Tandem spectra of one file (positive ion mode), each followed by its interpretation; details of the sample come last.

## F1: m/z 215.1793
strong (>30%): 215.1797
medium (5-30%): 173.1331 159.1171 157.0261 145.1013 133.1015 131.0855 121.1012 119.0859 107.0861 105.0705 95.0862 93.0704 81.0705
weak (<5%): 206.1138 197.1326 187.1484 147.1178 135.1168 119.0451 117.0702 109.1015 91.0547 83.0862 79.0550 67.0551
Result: The ion is C16H23+. (p = 1.00). It comes off at 5.2 min.
Peaks:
  215.1797 precursor
  187.1484 C14H19+ (C2H4 lost)
  173.1331 C13H17+ (C3H6 lost)
  159.1171 C12H15+ (C4H8 lost)
  147.1178 C11H15+ (C5H8 lost)
  145.1013 C11H13+ (C5H10 lost)
  135.1168 C10H15+ (C6H8 lost)
  133.1015 C10H13+ (C6H10 lost)
  131.0855 C10H11+ (C6H12 lost)
  121.1012 C9H13+ (C7H10 lost)
  119.0859 C9H11+ (C7H12 lost)
  117.0702 C9H9+ (C7H14 lost)
  109.1015 C8H13+
  107.0861 C8H11+
  105.0705 C8H9+
  95.0862 C7H11+
  93.0704 C7H9+
  91.0547 C7H7+
  83.0862 C6H11+
  81.0705 C6H9+
  79.0550 C6H7+
  67.0551 C5H7+

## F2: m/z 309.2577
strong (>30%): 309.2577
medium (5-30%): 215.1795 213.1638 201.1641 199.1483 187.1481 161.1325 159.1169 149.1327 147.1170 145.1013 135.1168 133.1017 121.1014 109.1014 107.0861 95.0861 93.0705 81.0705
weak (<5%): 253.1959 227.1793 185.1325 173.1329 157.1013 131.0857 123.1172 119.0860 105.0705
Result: The ion is C23H33+. This ion alone may not settle the call. (p = 0.97). It comes off at 5.2 min.
Peaks:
  309.2577 precursor
  253.1959 C19H25+ (C4H8 lost)
  227.1793 C17H23+ (C6H10 lost)
  215.1795 C16H23+ (C7H10 lost)
  213.1638 C16H21+ (C7H12 lost)
  201.1641 C15H21+
  199.1483 C15H19+
  187.1481 C14H19+
  185.1325 C14H17+
  173.1329 C13H17+
  161.1325 C12H17+
  159.1169 C12H15+
  157.1013 C12H13+
  149.1327 C11H17+
  147.1170 C11H15+
  145.1013 C11H13+
  135.1168 C10H15+
  133.1017 C10H13+
  131.0857 C10H11+
  123.1172 C9H15+
  121.1014 C9H13+
  119.0860 C9H11+
  109.1014 C8H13+
  107.0861 C8H11+
  105.0705 C8H9+
  95.0861 C7H11+
  93.0705 C7H9+
  81.0705 C6H9+

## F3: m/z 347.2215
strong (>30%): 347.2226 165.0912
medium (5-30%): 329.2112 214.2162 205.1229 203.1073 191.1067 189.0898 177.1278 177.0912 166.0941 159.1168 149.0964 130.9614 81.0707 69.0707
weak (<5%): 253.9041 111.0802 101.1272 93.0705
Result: Ion C21H31O4+, likely [M+H]+ of C21H30O4; structure open. (p = 0.92). It comes off at 5.3 min.
Structure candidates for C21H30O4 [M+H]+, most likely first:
  Cc1c(C)c2c(c(C)c1O)C=CC(C)(CCCC(C)CCC(=O)O)O2 (in silico): 0.13
  none of these: 0.87
Peaks:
  347.2226 precursor
  329.2112 C21H29O3+ (H2O lost)
  205.1229 C13H17O2+
  203.1073 C13H15O2+
  191.1067 C12H15O2+
  177.1278 C12H17O+
  177.0912 C11H13O2+
  165.0912 C10H13O2+
  159.1168 C12H15+
  149.0964 C10H13O+
  111.0802 C7H11O+
  93.0705 C7H9+
  81.0707 C6H9+
  69.0707 C5H9+

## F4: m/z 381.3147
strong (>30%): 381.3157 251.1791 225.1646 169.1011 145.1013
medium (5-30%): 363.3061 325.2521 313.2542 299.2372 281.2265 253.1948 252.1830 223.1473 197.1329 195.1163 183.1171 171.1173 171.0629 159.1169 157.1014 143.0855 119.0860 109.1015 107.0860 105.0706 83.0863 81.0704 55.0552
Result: The ion is C27H41O+. (p = 0.99). It comes off at 5.7 min.
Peaks:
  381.3157 precursor
  363.3061 C27H39+ (H2O lost)
  313.2542 C22H33O+ (C5H8 lost)
  299.2372 C21H31O+ (C6H10 lost)
  281.2265 C21H29+
  253.1948 C19H25+
  251.1791 C19H23+
  225.1646 C17H21+
  197.1329 C15H17+
  195.1163 C15H15+
  183.1171 C14H15+
  171.1173 C13H15+
  169.1011 C13H13+
  159.1169 C12H15+
  157.1014 C12H13+
  145.1013 C11H13+
  143.0855 C11H11+
  119.0860 C9H11+
  109.1015 C8H13+
  107.0860 C8H11+
  105.0706 C8H9+
  83.0863 C6H11+
  81.0704 C6H9+
  55.0552 C4H7+

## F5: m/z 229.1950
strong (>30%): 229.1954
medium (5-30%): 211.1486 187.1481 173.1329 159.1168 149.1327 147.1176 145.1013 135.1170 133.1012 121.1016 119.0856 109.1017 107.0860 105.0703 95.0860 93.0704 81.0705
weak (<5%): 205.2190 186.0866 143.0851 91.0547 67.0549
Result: The ion is C17H25+. (p = 0.99). It comes off at 5.3 min.
Peaks:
  229.1954 precursor
  187.1481 C14H19+ (C3H6 lost)
  173.1329 C13H17+ (C4H8 lost)
  159.1168 C12H15+ (C5H10 lost)
  149.1327 C11H17+ (C6H8 lost)
  147.1176 C11H15+ (C6H10 lost)
  145.1013 C11H13+ (C6H12 lost)
  143.0851 C11H11+ (C6H14 lost)
  135.1170 C10H15+ (C7H10 lost)
  133.1012 C10H13+ (C7H12 lost)
  121.1016 C9H13+
  119.0856 C9H11+
  109.1017 C8H13+
  107.0860 C8H11+
  105.0703 C8H9+
  95.0860 C7H11+
  93.0704 C7H9+
  91.0547 C7H7+
  81.0705 C6H9+
  67.0549 C5H7+

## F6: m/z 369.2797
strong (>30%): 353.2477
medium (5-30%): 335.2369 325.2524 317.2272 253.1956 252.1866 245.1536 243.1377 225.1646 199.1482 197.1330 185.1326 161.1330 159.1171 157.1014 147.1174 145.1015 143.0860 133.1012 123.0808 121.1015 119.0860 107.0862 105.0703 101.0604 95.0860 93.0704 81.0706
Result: Level 4: C25H37O2+. It comes off at 5.3 min.
Peaks:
  353.2477 C24H33O2+ (CH4 lost)
  335.2369 C24H31O+ (CH6O lost)
  325.2524 C23H33O+ (C2H4O lost)
  317.2272 C24H29+ (CH8O2 lost)
  253.1956 C19H25+
  245.1536 C16H21O2+
  243.1377 C16H19O2+
  225.1646 C17H21+
  199.1482 C15H19+
  197.1330 C15H17+
  185.1326 C14H17+
  161.1330 C12H17+
  159.1171 C12H15+
  157.1014 C12H13+
  147.1174 C11H15+
  145.1015 C11H13+
  143.0860 C11H11+
  133.1012 C10H13+
  123.0808 C8H11O+
  121.1015 C9H13+
  119.0860 C9H11+
  107.0862 C8H11+
  105.0703 C8H9+
  101.0604 C5H9O2+
  95.0860 C7H11+
  93.0704 C7H9+
  81.0706 C6H9+

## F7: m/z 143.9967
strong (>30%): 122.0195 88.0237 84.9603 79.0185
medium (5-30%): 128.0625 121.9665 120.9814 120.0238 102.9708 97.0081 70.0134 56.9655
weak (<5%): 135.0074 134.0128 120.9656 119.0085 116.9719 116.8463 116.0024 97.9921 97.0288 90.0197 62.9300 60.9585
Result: Unknown. It comes off at 5.6 min.

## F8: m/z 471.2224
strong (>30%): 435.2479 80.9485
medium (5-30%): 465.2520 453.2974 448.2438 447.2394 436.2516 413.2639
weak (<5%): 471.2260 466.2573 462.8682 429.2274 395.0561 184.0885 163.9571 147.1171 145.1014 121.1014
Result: Unknown. It comes off at 5.4 min.

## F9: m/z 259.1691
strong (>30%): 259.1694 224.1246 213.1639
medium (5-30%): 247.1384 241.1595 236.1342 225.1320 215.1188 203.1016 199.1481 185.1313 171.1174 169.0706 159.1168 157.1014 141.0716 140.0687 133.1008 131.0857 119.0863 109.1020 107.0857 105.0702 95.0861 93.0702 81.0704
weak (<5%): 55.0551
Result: The ion is C17H23O2+. (p = 1.00). It comes off at 5.5 min.
Peaks:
  259.1694 precursor
  241.1595 C17H21O+ (H2O lost)
  213.1639 C16H21+ (CH2O2 lost)
  199.1481 C15H19+ (C2H4O2 lost)
  171.1174 C13H15+ (C4H8O2 lost)
  159.1168 C12H15+
  157.1014 C12H13+
  133.1008 C10H13+
  131.0857 C10H11+
  119.0863 C9H11+
  109.1020 C8H13+
  107.0857 C8H11+
  105.0702 C8H9+
  95.0861 C7H11+
  93.0702 C7H9+
  81.0704 C6H9+
  55.0551 C4H7+

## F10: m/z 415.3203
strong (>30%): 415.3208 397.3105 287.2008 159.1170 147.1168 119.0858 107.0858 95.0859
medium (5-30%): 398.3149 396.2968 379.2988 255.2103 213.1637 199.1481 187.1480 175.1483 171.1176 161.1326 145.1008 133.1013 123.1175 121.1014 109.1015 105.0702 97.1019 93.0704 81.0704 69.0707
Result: The ion is C27H43O3+. (p = 1.00). It comes off at 5.5 min.
Peaks:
  415.3208 precursor
  397.3105 C27H41O2+ (H2O lost)
  287.2008 C19H27O2+
  213.1637 C16H21+
  199.1481 C15H19+
  187.1480 C14H19+
  175.1483 C13H19+
  171.1176 C13H15+
  161.1326 C12H17+
  159.1170 C12H15+
  147.1168 C11H15+
  145.1008 C11H13+
  133.1013 C10H13+
  123.1175 C9H15+
  121.1014 C9H13+
  119.0858 C9H11+
  109.1015 C8H13+
  107.0858 C8H11+
  105.0702 C8H9+
  97.1019 C7H13+
  95.0859 C7H11+
  93.0704 C7H9+
  81.0704 C6H9+
  69.0707 C5H9+

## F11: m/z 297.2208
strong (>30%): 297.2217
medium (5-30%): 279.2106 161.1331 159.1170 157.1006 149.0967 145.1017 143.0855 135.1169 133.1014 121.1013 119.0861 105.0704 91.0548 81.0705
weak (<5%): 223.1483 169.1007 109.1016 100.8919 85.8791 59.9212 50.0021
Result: Tentative composition C21H29O+. (p = 0.77). It comes off at 5.4 min.
Peaks:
  297.2217 precursor
  279.2106 C21H27+ (H2O lost)
  223.1483 C17H19+ (C4H10O lost)
  169.1007 C13H13+
  161.1331 C12H17+
  159.1170 C12H15+
  157.1006 C12H13+
  149.0967 C10H13O+
  145.1017 C11H13+
  143.0855 C11H11+
  135.1169 C10H15+
  133.1014 C10H13+
  121.1013 C9H13+
  119.0861 C9H11+
  109.1016 C8H13+
  105.0704 C8H9+
  91.0548 C7H7+
  81.0705 C6H9+

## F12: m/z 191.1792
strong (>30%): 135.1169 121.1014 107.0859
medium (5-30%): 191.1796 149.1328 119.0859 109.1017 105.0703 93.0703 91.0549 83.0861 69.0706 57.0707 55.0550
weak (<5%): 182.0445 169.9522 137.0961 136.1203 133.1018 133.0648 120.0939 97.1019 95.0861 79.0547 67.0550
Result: The ion is C14H23+. (p = 1.00). It comes off at 5.6 min.
Peaks:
  191.1796 precursor
  149.1328 C11H17+ (C3H6 lost)
  135.1169 C10H15+ (C4H8 lost)
  133.1018 C10H13+ (C4H10 lost)
  121.1014 C9H13+ (C5H10 lost)
  119.0859 C9H11+ (C5H12 lost)
  109.1017 C8H13+ (C6H10 lost)
  107.0859 C8H11+ (C6H12 lost)
  105.0703 C8H9+ (C6H14 lost)
  95.0861 C7H11+ (C7H12 lost)
  93.0703 C7H9+ (C7H14 lost)
  91.0549 C7H7+
  83.0861 C6H11+
  79.0547 C6H7+
  69.0706 C5H9+
  57.0707 C4H9+
  55.0550 C4H7+

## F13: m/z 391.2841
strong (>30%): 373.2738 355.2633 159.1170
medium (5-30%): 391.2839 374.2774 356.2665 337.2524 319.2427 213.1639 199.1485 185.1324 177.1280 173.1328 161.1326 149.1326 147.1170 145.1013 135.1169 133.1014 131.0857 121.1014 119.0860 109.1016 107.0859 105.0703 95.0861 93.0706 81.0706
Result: Ion C24H39O4+, likely [M+H]+ of C24H38O4; structure open. (p = 0.81). It comes off at 5.3 min.
Structure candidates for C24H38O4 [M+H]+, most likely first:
  CC(CCC(=O)O)C1CCC2C3CC(=O)C4CC(O)CCC4(C)C3CCC12C: 0.09
  3beta,7beta-Dihydroxychol-5-en-24-oic Acid, CC(CCC(=O)O)C1CCC2C3C(O)C=C4CC(O)CCC4(C)C3CCC12C: 0.05
  none of these: 0.86
Peaks:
  391.2839 precursor
  373.2738 C24H37O3+ (H2O lost)
  355.2633 C24H35O2+ (2 H2O lost)
  337.2524 C24H33O+ (3 H2O lost)
  319.2427 C24H31+ (H8O4 lost)
  213.1639 C16H21+
  199.1485 C15H19+
  185.1324 C14H17+
  177.1280 C12H17O+
  173.1328 C13H17+
  161.1326 C12H17+
  159.1170 C12H15+
  149.1326 C11H17+
  147.1170 C11H15+
  145.1013 C11H13+
  135.1169 C10H15+
  133.1014 C10H13+
  131.0857 C10H11+
  121.1014 C9H13+
  119.0860 C9H11+
  109.1016 C8H13+
  107.0859 C8H11+
  105.0703 C8H9+
  95.0861 C7H11+
  93.0706 C7H9+
  81.0706 C6H9+

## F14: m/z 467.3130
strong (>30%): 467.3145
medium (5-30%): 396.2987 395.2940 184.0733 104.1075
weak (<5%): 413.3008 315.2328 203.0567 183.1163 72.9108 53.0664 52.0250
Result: No confident match or formula. It comes off at 5.7 min.

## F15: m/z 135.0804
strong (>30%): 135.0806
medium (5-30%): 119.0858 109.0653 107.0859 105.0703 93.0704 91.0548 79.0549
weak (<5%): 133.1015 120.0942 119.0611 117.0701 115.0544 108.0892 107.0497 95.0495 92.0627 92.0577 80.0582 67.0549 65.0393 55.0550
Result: The ion is C9H11O+. (p = 1.00). It comes off at 5.5 min.
Peaks:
  135.0806 precursor
  117.0701 C9H9+ (H2O lost)
  109.0653 C7H9O+ (C2H2 lost)
  107.0859 C8H11+ (CO lost)
  105.0703 C8H9+ (CH2O lost)
  95.0495 C6H7O+ (C3H4 lost)
  93.0704 C7H9+ (C2H2O lost)
  91.0548 C7H7+ (C2H4O lost)
  79.0549 C6H7+ (C3H4O lost)

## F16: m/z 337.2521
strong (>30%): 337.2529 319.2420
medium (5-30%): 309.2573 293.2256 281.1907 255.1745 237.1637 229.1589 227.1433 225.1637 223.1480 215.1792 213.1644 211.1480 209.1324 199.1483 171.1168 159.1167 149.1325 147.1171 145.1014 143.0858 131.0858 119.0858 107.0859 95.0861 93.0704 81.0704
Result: The ion is C24H33O+. (p = 0.90). It comes off at 5.4 min.
Peaks:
  337.2529 precursor
  319.2420 C24H31+ (H2O lost)
  309.2573 C23H33+ (CO lost)
  281.1907 C20H25O+ (C4H8 lost)
  255.1745 C18H23O+ (C6H10 lost)
  237.1637 C18H21+
  229.1589 C16H21O+
  227.1433 C16H19O+
  225.1637 C17H21+
  223.1480 C17H19+
  215.1792 C16H23+
  213.1644 C16H21+
  211.1480 C16H19+
  209.1324 C16H17+
  199.1483 C15H19+
  171.1168 C13H15+
  159.1167 C12H15+
  149.1325 C11H17+
  147.1171 C11H15+
  145.1014 C11H13+
  143.0858 C11H11+
  131.0858 C10H11+
  119.0858 C9H11+
  107.0859 C8H11+
  95.0861 C7H11+
  93.0704 C7H9+
  81.0704 C6H9+

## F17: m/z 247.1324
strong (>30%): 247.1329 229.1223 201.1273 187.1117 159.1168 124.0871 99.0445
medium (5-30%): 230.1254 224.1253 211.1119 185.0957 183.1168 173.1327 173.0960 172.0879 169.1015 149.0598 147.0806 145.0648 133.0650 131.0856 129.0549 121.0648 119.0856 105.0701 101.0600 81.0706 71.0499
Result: The ion is C15H19O3+. (p = 1.00). It comes off at 5.6 min.
Peaks:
  247.1329 precursor
  229.1223 C15H17O2+ (H2O lost)
  211.1119 C15H15O+ (2 H2O lost)
  201.1273 C14H17O+ (CH2O2 lost)
  187.1117 C13H15O+ (C2H4O2 lost)
  185.0957 C13H13O+ (C2H6O2 lost)
  183.1168 C14H15+ (CH2O2 + H2O lost)
  173.1327 C13H17+ (C2H2O3 lost)
  173.0960 C12H13O+ (C3H6O2 lost)
  169.1015 C13H13+ (C2H6O3 lost)
  159.1168 C12H15+ (C3H4O3 lost)
  149.0598 C9H9O2+ (C6H10O lost)
  147.0806 C10H11O+
  145.0648 C10H9O+
  133.0650 C9H9O+
  131.0856 C10H11+
  129.0549 C6H9O3+
  121.0648 C8H9O+
  119.0856 C9H11+
  105.0701 C8H9+
  101.0600 C5H9O2+
  99.0445 C5H7O2+
  81.0706 C6H9+
  71.0499 C4H7O+

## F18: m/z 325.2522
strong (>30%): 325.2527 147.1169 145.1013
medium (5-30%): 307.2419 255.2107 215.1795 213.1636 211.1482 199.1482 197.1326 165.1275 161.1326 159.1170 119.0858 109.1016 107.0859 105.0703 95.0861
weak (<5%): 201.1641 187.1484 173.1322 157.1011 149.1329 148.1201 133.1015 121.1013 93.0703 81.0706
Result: The ion is C23H33O+. (p = 0.99). It comes off at 5.5 min.
Peaks:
  325.2527 precursor
  307.2419 C23H31+ (H2O lost)
  255.2107 C19H27+ (C4H6O lost)
  215.1795 C16H23+
  213.1636 C16H21+
  211.1482 C16H19+
  201.1641 C15H21+
  199.1482 C15H19+
  197.1326 C15H17+
  165.1275 C11H17O+
  161.1326 C12H17+
  159.1170 C12H15+
  147.1169 C11H15+
  145.1013 C11H13+
  133.1015 C10H13+
  121.1013 C9H13+
  119.0858 C9H11+
  109.1016 C8H13+
  107.0859 C8H11+
  105.0703 C8H9+
  95.0861 C7H11+
  93.0703 C7H9+
  81.0706 C6H9+

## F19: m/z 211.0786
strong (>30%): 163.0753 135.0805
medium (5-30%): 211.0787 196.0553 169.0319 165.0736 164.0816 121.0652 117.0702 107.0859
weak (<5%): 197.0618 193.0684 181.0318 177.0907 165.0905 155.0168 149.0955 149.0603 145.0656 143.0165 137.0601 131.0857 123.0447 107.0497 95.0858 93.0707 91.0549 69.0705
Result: The ion is C11H15O2S+. (p = 1.00). It comes off at 5.6 min.
Peaks:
  211.0787 precursor
  169.0319 C8H9O2S+ (C3H6 lost)
  165.0736 C10H13S+ (CH2O2 lost)
  163.0753 C10H11O2+ (CH4S lost)
  135.0805 C9H11O+ (C2H4OS lost)
  121.0652 C8H9O+ (C3H6OS lost)
  117.0702 C9H9+ (C2H6O2S lost)
  107.0859 C8H11+

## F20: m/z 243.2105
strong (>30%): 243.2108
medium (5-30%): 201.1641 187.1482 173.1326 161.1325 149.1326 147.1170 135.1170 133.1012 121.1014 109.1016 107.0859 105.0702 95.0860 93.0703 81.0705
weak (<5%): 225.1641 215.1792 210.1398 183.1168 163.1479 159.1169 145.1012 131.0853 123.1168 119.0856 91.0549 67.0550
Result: The ion is C18H27+. (p = 1.00). It comes off at 5.7 min.
Peaks:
  243.2108 precursor
  215.1792 C16H23+ (C2H4 lost)
  201.1641 C15H21+ (C3H6 lost)
  187.1482 C14H19+ (C4H8 lost)
  173.1326 C13H17+ (C5H10 lost)
  163.1479 C12H19+ (C6H8 lost)
  161.1325 C12H17+ (C6H10 lost)
  159.1169 C12H15+ (C6H12 lost)
  149.1326 C11H17+ (C7H10 lost)
  147.1170 C11H15+ (C7H12 lost)
  145.1012 C11H13+ (C7H14 lost)
  135.1170 C10H15+
  133.1012 C10H13+
  131.0853 C10H11+
  123.1168 C9H15+
  121.1014 C9H13+
  119.0856 C9H11+
  109.1016 C8H13+
  107.0859 C8H11+
  105.0702 C8H9+
  95.0860 C7H11+
  93.0703 C7H9+
  91.0549 C7H7+
  81.0705 C6H9+
  67.0550 C5H7+

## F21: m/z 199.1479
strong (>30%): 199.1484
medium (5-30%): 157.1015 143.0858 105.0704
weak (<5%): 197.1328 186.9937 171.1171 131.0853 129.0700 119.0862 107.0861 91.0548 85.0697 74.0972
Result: The ion is C15H19+. Possibly formed in the source. (p = 1.00). It comes off at 5.2 min.
Peaks:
  199.1484 precursor
  171.1171 C13H15+ (C2H4 lost)
  157.1015 C12H13+ (C3H6 lost)
  143.0858 C11H11+ (C4H8 lost)
  131.0853 C10H11+ (C5H8 lost)
  129.0700 C10H9+ (C5H10 lost)
  119.0862 C9H11+ (C6H8 lost)
  107.0861 C8H11+ (C7H8 lost)
  105.0704 C8H9+ (C7H10 lost)
  91.0548 C7H7+

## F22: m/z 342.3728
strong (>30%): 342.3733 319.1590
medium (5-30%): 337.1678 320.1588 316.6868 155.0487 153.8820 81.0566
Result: No confident match or formula. It comes off at 5.7 min.

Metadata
Sample origin: Rattus norvegicus
Instrument: Q Exactive
Sample metadata: treatment: control diet; material: feces; method: C18 reverse phase, positive mode, Q Exactive; strain: Sprague Dawley; sleep: ad libitum; latitude and longitude as deposited: 42.06 N, 87.67 W; extract: methanol-water methanol-water (1:1); time: time point 4
Project: ONR Primary - Stool and Plasma
Tags: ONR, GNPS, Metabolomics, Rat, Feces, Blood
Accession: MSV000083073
